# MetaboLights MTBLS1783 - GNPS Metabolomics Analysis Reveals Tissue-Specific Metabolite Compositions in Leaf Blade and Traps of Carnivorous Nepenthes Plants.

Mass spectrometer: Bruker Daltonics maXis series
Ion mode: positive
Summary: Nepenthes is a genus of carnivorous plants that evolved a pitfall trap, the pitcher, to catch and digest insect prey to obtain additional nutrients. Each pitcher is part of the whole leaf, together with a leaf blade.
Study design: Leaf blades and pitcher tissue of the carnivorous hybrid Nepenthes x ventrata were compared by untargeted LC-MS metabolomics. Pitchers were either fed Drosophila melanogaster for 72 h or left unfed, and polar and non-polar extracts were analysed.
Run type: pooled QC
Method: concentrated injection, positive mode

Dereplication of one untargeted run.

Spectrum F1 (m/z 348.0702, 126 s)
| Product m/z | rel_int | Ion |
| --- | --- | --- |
| 67.9572 | 13 |  |
| 97.0295 | 8 |  |
| 136.0623 | 100 |  |
| 137.0675 | 10 |  |
| 199.0249 | 11 |  |
| 203.9734 | 7 |  |
| 207.9749 | 10 | C3H3N3O6P+ |
| 272.9993 | 9 |  |
| 287.1115 | 7 |  |
| 348.0682 | 16 | C10H15N5O7P+ precursor |
Identity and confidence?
C10H15N5O7P+; most likely C10H14N5O7P as [M+H]+. No structure assigned.
Candidates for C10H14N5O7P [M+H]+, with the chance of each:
  35% adenosine 5'-monophosphate, Nc1ncnc2c1ncn2C1OC(COP(=O)(O)O)C(O)C1O
  10% 2'-Adenylic acid, Nc1ncnc2c1ncn2C1OC(CO)C(O)C1OP(=O)(O)O
  3% 3'-AMP, Nc1ncnc2c1ncn2C1OC(CO)C(OP(=O)(O)O)C1O
  52% something else

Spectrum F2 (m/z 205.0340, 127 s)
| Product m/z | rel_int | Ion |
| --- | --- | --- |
| 45.0337 | 58 | C2H5O+ |
| 55.0178 | 100 | C3H3O+ |
| 57.0334 | 20 | C3H5O+ |
| 71.0502 | 13 |  |
| 83.0122 | 57 | C4H3O2+ |
| 87.0442 | 17 | C4H7O2+ |
| 98.0608 | 13 |  |
| 101.0610 | 16 |  |
| 115.0399 | 18 |  |
| 149.0058 | 15 |  |
Which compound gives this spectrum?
Composition C7H9O7+; not identified further.

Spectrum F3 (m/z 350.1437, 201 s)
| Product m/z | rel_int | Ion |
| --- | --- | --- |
| 85.0277 | 11 | C4H5O2+ |
| 93.0316 | 7 |  |
| 97.0294 | 7 |  |
| 111.0435 | 17 | C6H7O2+ |
| 121.0384 | 10 |  |
| 139.0384 | 48 | C7H7O3+ |
| 140.0462 | 5 |  |
| 152.0542 | 5 | C4H10NO5+ |
| 171.0641 | 100 | C8H11O4+ |
| 172.0694 | 12 |  |
What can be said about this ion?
C14H24NO9+; most likely C14H20O9 as [M+NH4]+. No structure assigned.
Candidates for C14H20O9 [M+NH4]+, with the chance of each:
  23% Koaburaside, COc1cc(OC2OC(CO)C(O)C(O)C2O)cc(OC)c1O
  10% Leonuriside A, COc1cc(O)cc(OC)c1OC1OC(CO)C(O)C(O)C1O
  5% COc1ccc(O)c(OC2OC(CO)C(O)C(O)C2O)c1OC
  62% something else

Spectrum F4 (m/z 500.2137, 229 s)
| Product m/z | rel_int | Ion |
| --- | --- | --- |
| 81.0681 | 10 |  |
| 85.0417 | 6 |  |
| 133.0461 | 5 |  |
| 137.0596 | 100 | C8H9O2+ |
| 138.0621 | 12 |  |
| 149.0598 | 11 | C9H9O2+ |
| 201.1254 | 5 |  |
| 241.0846 | 5 | C15H13O3+ |
| 273.1108 | 17 | C16H17O4+ |
| 303.1224 | 14 | C17H19O5+ |
What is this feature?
C23H34NO11+; most likely C23H30O11 as [M+NH4]+. No structure assigned.

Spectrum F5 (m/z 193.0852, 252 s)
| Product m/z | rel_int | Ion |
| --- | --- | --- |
| 90.0465 | 14 | C7H6+• |
| 91.0543 | 24 | C7H7+ |
| 103.0527 | 15 |  |
| 119.0860 | 13 | C9H11+ (C2H2O3 lost) |
| 131.0496 | 48 | C9H7O+ (C2H6O2 lost) |
| 132.0563 | 16 | C9H8O+• |
| 147.0794 | 100 | C10H11O+ (CH2O2 lost) |
| 148.0820 | 23 |  |
| 175.0748 | 76 | C11H11O2+ (H2O lost) |
| 176.0760 | 13 |  |
Which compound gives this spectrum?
C11H13O3+; most likely C11H12O3 as [M+H]+. No structure assigned.

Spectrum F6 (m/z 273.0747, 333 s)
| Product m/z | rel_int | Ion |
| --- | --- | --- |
| 77.0403 | 13 |  |
| 81.0331 | 11 | C5H5O+ |
| 95.0576 | 14 |  |
| 123.0435 | 100 | C7H7O2+ |
| 124.0468 | 13 |  |
| 129.0350 | 16 |  |
| 135.0443 | 11 | C8H7O2+ |
| 148.0354 | 13 |  |
| 172.0825 | 16 |  |
| 198.0903 | 11 |  |
Which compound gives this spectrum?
Composition C15H13O5+; not identified further.
Candidates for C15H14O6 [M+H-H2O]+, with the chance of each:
  13% epicatechin, Oc1cc(O)c2c(c1)OC(c1ccc(O)c(O)c1)C(O)C2
  87% something else

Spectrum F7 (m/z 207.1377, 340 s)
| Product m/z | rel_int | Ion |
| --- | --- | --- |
| 55.0542 | 50 | C4H7+ |
| 85.0657 | 19 |  |
| 91.0540 | 35 | C7H7+ |
| 95.0860 | 100 | C7H11+ |
| 107.0842 | 24 |  |
| 123.0791 | 75 |  |
| 147.1155 | 19 |  |
| 149.0959 | 78 | C10H13O+ (C3H6O lost) |
| 164.1217 | 21 |  |
| 165.1267 | 28 | C11H17O+ (C2H2O lost) |
Annotation?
Composition C13H19O2+; not identified further.

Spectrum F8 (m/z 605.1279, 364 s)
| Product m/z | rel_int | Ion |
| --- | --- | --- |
| 123.0439 | 37 | C7H7O2+ |
| 139.0382 | 62 | C7H7O3+ |
| 140.0430 | 12 |  |
| 153.0139 | 16 |  |
| 163.0388 | 36 | C9H7O3+ |
| 283.0581 | 37 |  |
| 284.0673 | 18 | C16H12O5+• |
| 301.0711 | 100 | C16H13O6+ |
| 302.0785 | 27 | C16H14O6+• |
| 435.1042 | 13 |  |
What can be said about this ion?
C31H25O13+; most likely C31H24O13 as [M+H]+. No structure assigned.

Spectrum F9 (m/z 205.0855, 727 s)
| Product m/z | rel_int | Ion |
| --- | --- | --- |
| 115.0542 | 42 | C9H7+ (C3H6O3 lost) |
| 121.0288 | 34 | C7H5O2+ (C5H8O lost) |
| 145.0653 | 36 | C10H9O+ (C2H4O2 lost) |
| 147.0447 | 25 | C9H7O2+ (C3H6O lost) |
| 174.0666 | 21 | C11H10O2+• |
| 177.0889 | 17 |  |
| 189.0555 | 27 |  |
| 190.0626 | 100 | C11H10O3+• |
| 191.0654 | 20 |  |
| 205.0869 | 58 | C12H13O3+ precursor |
Which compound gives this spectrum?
C12H13O3+; most likely C12H12O3 as [M+H]+. No structure assigned.
Candidates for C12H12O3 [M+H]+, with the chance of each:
  19% 6,8-dimethoxynaphthalen-1-ol, COc1cc(OC)c2c(O)cccc2c1
  81% something else

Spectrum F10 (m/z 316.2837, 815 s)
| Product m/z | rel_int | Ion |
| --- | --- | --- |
| 55.0545 | 20 | C4H7+ |
| 57.0336 | 13 | C3H5O+ |
| 60.0447 | 100 | C2H6NO+ |
| 69.0700 | 14 | C5H9+ |
| 71.0507 | 9 |  |
| 93.0699 | 11 | C7H9+ |
| 95.0853 | 10 | C7H11+ |
| 280.2606 | 15 |  |
| 298.2753 | 22 |  |
| 316.2827 | 25 | C18H38NO3+ precursor |
Which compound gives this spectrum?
Composition C18H38NO3+; not identified further.

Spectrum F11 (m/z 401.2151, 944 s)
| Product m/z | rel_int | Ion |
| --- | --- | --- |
| 55.0541 | 20 | C4H7+ |
| 83.0477 | 12 |  |
| 101.0600 | 51 | C5H9O2+ |
| 111.0442 | 58 | C6H7O2+ |
| 129.0546 | 83 | C6H9O3+ |
| 147.0657 | 16 | C6H11O4+ |
| 183.1013 | 39 | C10H15O3+ |
| 201.1114 | 100 | C10H17O4+ |
| 202.1169 | 9 |  |
| 401.2126 | 18 | C20H33O8+ precursor |
Best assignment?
Composition C20H33O8+; not identified further.

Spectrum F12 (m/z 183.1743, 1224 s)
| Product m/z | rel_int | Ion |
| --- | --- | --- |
| 57.0498 | 15 |  |
| 57.0693 | 100 | C4H9+ |
| 71.0858 | 31 | C5H11+ |
| 74.0204 | 11 |  |
| 82.0720 | 12 |  |
| 95.0855 | 16 | C7H11+ (C5H12O lost) |
| 116.9754 | 14 |  |
| 117.9803 | 13 |  |
| 129.0713 | 11 |  |
| 155.9762 | 11 |  |
What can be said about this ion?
Composition C12H23O+; not identified further.
Candidates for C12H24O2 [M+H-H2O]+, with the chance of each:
  30% Dodecanoic acid, CCCCCCCCCCCC(=O)O
  70% something else

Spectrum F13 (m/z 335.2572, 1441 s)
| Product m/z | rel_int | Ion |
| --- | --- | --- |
| 55.0538 | 44 | C4H7+ |
| 57.0332 | 97 | C3H5O+ |
| 67.0546 | 100 | C5H7+ |
| 81.0699 | 81 | C6H9+ |
| 91.0542 | 33 | C7H7+ |
| 93.0688 | 38 | C7H9+ |
| 95.0863 | 42 | C7H11+ |
| 109.1019 | 46 | C8H13+ |
| 121.1020 | 40 |  |
| 335.2570 | 98 | C21H35O3+ precursor |
Best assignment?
Composition C21H35O3+; not identified further.

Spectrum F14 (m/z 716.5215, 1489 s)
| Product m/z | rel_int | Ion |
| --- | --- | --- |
| 81.0697 | 22 | C6H9+ |
| 83.0853 | 29 | C6H11+ |
| 95.0853 | 24 | C7H11+ |
| 97.1007 | 18 | C7H13+ |
| 109.1006 | 16 | C8H13+ |
| 121.1008 | 25 | C9H13+ |
| 135.1166 | 20 | C10H15+ |
| 575.5033 | 100 | C37H67O4+ |
| 576.5060 | 42 |  |
| 716.5237 | 34 | C39H75NO8P+ precursor |
Identity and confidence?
Composition C39H75NO8P+; not identified further. Class: Glycerophospholipids.

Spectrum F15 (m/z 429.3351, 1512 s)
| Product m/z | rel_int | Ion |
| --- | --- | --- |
| 69.0689 | 40 | C5H9+ |
| 83.0832 | 19 |  |
| 119.0858 | 18 | C9H11+ |
| 151.0746 | 18 | C9H11O2+ |
| 165.0524 | 20 |  |
| 165.0893 | 18 |  |
| 167.0705 | 100 | C9H11O3+ |
| 168.0746 | 16 |  |
| 205.0892 | 15 |  |
| 429.3360 | 28 | C28H45O3+ precursor |
Annotation?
Composition C28H45O3+; not identified further.

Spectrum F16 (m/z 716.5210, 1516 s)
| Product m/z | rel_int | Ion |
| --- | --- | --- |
| 81.0703 | 18 | C6H9+ |
| 83.0854 | 29 | C6H11+ |
| 95.0849 | 28 | C7H11+ |
| 97.1012 | 25 | C7H13+ |
| 109.1013 | 19 | C8H13+ |
| 135.1164 | 15 | C10H15+ |
| 149.1331 | 17 | C11H17+ |
| 575.5045 | 100 | C37H67O4+ |
| 576.5079 | 41 |  |
| 716.5223 | 44 | C39H75NO8P+ precursor |
What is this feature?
Composition C39H75NO8P+; not identified further.

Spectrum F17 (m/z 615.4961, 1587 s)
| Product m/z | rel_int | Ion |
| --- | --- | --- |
| 67.0540 | 11 | C5H7+ |
| 81.0692 | 18 | C6H9+ |
| 83.0847 | 12 | C6H11+ |
| 95.0854 | 15 | C7H11+ |
| 119.0857 | 14 | C9H11+ |
| 135.1166 | 9 | C10H15+ |
| 149.1322 | 11 | C11H17+ |
| 159.1185 | 9 |  |
| 597.4801 | 10 |  |
| 615.4980 | 100 | C39H67O5+ precursor |
Best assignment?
Composition C39H67O5+; not identified further.

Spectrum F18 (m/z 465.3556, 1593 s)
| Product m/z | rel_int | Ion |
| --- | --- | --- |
| 57.0706 | 17 | C4H9+ |
| 99.0425 | 27 |  |
| 111.1158 | 18 | C8H15+ |
| 139.0389 | 100 | C7H7O3+ |
| 141.0530 | 14 |  |
| 151.0359 | 26 |  |
| 153.0538 | 16 | C8H9O3+ |
| 167.0765 | 15 |  |
| 181.0493 | 90 | C9H9O4+ |
| 429.3403 | 15 |  |
Which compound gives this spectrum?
Composition C28H49O5+; not identified further.
